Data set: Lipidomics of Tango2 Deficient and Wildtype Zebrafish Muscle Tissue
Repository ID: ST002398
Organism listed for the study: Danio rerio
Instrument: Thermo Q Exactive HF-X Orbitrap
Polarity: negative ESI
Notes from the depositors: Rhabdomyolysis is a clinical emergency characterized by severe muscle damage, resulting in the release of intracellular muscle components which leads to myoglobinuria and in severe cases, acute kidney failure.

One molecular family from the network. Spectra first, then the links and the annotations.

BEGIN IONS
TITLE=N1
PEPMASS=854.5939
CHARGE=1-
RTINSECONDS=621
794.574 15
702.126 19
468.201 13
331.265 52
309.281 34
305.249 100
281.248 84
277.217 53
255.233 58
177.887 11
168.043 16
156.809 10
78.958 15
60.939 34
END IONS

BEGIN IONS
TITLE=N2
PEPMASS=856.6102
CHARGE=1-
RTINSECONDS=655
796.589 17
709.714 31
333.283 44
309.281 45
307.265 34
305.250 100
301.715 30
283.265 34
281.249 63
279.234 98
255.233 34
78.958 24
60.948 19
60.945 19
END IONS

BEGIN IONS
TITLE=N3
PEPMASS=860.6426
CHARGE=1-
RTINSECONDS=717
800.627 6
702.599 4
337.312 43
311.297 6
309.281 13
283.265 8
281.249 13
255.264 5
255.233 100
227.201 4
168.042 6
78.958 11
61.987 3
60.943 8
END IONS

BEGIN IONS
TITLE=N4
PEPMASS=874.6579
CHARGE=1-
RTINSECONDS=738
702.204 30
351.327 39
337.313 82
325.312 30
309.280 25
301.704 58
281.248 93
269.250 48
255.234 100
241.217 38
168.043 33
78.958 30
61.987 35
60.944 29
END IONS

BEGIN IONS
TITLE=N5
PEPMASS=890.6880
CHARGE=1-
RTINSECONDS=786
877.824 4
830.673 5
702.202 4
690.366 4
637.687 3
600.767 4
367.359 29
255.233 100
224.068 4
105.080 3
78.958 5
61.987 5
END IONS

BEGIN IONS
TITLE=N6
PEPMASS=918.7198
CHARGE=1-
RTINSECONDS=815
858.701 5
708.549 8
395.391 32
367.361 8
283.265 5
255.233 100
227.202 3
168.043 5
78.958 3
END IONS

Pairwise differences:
N3 to N6: +58.077, +C4H10
N3 to N5: +30.045, +C2H6
N1 to N3: +6.049, +H6
N3 to N4: +14.015, +CH2
N1 to N2: +2.016, +H2

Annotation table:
N3: Main product ions: 337.312 C22H41O2-, 255.233 C16H31O2-. Lipid PC 38:1 (C46H90NO8P, [M+HCOO]-); chains and positions are not fixed. (p = 0.96)
N6: Fragment formulas: 395.391 C26H51O2-, 255.233 C16H31O2-. Level 3: PC 16:0_26:0 | C50H100NO8P | [M+HCOO]-. Branching and the place of the chain on the backbone are not determined.
N5: Head-group and chain ions give phosphatidylcholine: PC 16:0_24:0, C48H96NO8P, [M+HCOO]-.
N1: phosphatidylcholine; PC 38:4; C46H84NO8P; [M+HCOO]-. Only the total of carbons and double bonds is known.
N4: Peaks explained: 351.327 C23H43O2-, 337.313 C22H41O2-, 269.250 C17H33O2-, 255.234 C16H31O2-. Lipid: PC 39:1 (C47H92NO8P, [M+HCOO]-). Sum composition; the individual chains are not resolved.
N2: Fragments are those of a phosphatidylcholine. Mass fits PC 38:3, C46H86NO8P, as [M+HCOO]-.
